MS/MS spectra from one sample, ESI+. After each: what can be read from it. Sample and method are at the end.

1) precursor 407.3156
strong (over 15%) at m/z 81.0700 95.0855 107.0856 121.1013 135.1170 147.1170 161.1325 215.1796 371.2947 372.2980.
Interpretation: Neutral formula C25H42O4 ([M+H]+); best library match Methyl Deoxycholate, SMILES COC(=O)CCC(C)C1CCC2C3CCC4CC(O)CCC4(C)C3CC(O)C12C. tR 326 s.
Fragment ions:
371.2947: C25H39O2+ (loss of 2 H2O)
215.1796: C16H23+
161.1325: C12H17+
147.1170: C11H15+
135.1170: C10H15+
121.1013: C9H13+
107.0856: C8H11+
95.0855: C7H11+
81.0700: C6H9+

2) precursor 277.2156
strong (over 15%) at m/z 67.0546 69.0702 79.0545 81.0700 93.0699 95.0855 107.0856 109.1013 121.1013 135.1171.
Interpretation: Not annotated. tR 319 s.

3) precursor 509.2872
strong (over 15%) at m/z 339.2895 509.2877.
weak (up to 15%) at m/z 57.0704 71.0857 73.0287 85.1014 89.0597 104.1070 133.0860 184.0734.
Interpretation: Ion formula C29H42NaO6+; adduct and structure open. Likely class: Prenol lipids. Another ion of the same compound would help confirm this. tR 339 s.
Fragment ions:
509.2877: C29H42NaO6+ precursor
184.0734: C9H12O4+•
85.1014: C6H13+
73.0287: C3H5O2+
71.0857: C5H11+
57.0704: C4H9+

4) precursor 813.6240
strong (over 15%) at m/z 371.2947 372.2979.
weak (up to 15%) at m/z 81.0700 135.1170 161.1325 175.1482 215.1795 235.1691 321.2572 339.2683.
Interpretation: Ion formula C50H85O8+; adduct and structure open. Likely class: Steroids and steroid derivatives. tR 326 s.
Fragment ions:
371.2947: C25H39O2+
339.2683: C24H35O+
321.2572: C24H33+
235.1691: C15H23O2+
215.1795: C16H23+
175.1482: C13H19+
161.1325: C12H17+
135.1170: C10H15+
81.0700: C6H9+
Ranked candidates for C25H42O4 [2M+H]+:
COC(=O)CCC(C)C1CCC2C3CC(O)C4CC(O)CCC4(C)C3CCC12C: 0.21
COC(=O)CCC(C)C1CCC2C3C(O)CC4CC(O)CCC4(C)C3CCC12C: 0.14
Methyl Deoxycholate, COC(=O)CCC(C)C1CCC2C3CCC4CC(O)CCC4(C)C3CC(O)C12C: 0.04
COC(=O)CCC(C)C1CCC2C3CCC4CC(O)CCC4(C)C3C(O)CC12C: 0.04
COC(=O)CCC(C)C1CCC2C3CCC4(O)CC(O)CCC4(C)C3CCC12C: 0.03
other: 0.54

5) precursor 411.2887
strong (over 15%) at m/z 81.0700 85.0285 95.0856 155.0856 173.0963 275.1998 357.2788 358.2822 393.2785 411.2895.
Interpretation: Ion formula C27H39O3+; adduct and structure open. tR 312 s.
Fragment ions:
411.2895: C27H39O3+ precursor
393.2785: C27H37O2+ (loss of H2O)
357.2788: C24H37O2+ (loss of C3H2O)
275.1998: C18H27O2+
173.0963: C12H13O+
155.0856: C12H11+
95.0856: C7H11+
85.0285: C4H5O2+
81.0700: C6H9+

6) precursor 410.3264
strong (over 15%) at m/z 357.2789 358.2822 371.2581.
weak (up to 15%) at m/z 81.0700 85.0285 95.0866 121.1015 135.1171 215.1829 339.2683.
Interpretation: Likely formula C24H40O4 ([M+NH4]+, ion C24H44NO4+). Likely class: Steroids and steroid derivatives. tR 315 s.
Fragment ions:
357.2789: C24H37O2+ (loss of 2 H2O + NH3)
339.2683: C24H35O+ (loss of H9NO3)
135.1171: C10H15+
121.1015: C9H13+
95.0866: C7H11+
85.0285: C4H5O2+
81.0700: C6H9+

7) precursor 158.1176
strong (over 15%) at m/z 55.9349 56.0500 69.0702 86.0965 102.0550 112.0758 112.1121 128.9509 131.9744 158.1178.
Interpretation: Ion formula C8H16NO2+; adduct and structure open. tR 309 s.
Fragment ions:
158.1178: C8H16NO2+ precursor
112.1121: C7H14N+ (loss of CH2O2)
112.0758: C6H10NO+ (loss of C2H6O)
102.0550: C4H8NO2+ (loss of C4H8)
86.0965: C5H12N+ (loss of C3H4O2)
69.0702: C5H9+ (loss of C3H7NO2)
56.0500: C3H6N+

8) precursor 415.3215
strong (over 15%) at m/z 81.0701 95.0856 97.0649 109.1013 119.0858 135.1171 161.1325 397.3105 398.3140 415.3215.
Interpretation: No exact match. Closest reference: cholestan-6-oxo-3,5-diol (LMST01010126), CC(C)CCCC(C)C1CCC2C3CC(=O)C4(O)CC(O)CCC4(C)C3CCC12C ([M+H-H2O]+ 401.3414), shifted by +13.9793 (+O -H2). 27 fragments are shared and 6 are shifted. That gives C27H43O3+. The scaffold is a hypothesis. tR 318 s.
Fragment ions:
415.3215: C27H43O3+ precursor
397.3105: C27H41O2+ (loss of H2O)
161.1325: C12H17+
135.1171: C10H15+
119.0858: C9H11+
109.1013: C8H13+
97.0649: C6H9O+
95.0856: C7H11+
81.0701: C6H9+

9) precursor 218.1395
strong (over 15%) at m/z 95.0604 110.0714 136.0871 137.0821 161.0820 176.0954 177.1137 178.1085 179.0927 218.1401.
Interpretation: Ion formula C11H16N5+; adduct and structure open. tR 452 s.
Fragment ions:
218.1401: C11H16N5+ precursor
178.1085: C8H12N5+ (loss of C3H4)
161.0820: C8H9N4+ (loss of C3H7N)
137.0821: C6H9N4+ (loss of C5H7N)
136.0871: C7H10N3+ (loss of C4H6N2)
110.0714: C5H8N3+
95.0604: C5H7N2+

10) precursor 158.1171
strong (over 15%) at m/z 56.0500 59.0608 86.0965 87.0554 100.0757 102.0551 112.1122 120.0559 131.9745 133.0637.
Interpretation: Ion formula C8H16NO2+; adduct and structure open. tR 341 s.
Fragment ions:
112.1122: C7H14N+ (loss of CH2O2)
102.0551: C4H8NO2+ (loss of C4H8)
100.0757: C5H10NO+ (loss of C3H6O)
86.0965: C5H12N+ (loss of C3H4O2)
56.0500: C3H6N+

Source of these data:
Species: Mus musculus
Mass spectrometer: Q-Exactive
Preparation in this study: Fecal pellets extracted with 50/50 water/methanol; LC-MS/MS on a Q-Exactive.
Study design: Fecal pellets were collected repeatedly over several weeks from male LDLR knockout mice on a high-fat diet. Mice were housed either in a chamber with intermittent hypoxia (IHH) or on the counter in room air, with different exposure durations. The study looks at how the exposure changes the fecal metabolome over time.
Genotype: LDLR knockout
Material: feces
Setting: In chamber
Dose: 6 weeks
Medium: high-fat diet
Cage: 5
Extract: 50/50 water/methanol
Latitude and longitude as deposited: 32.84 N, 117.26 W
Time: collection 11
Treatment: intermittent hypoxia (IHH)
Title: Mouse Fecal Metabolites
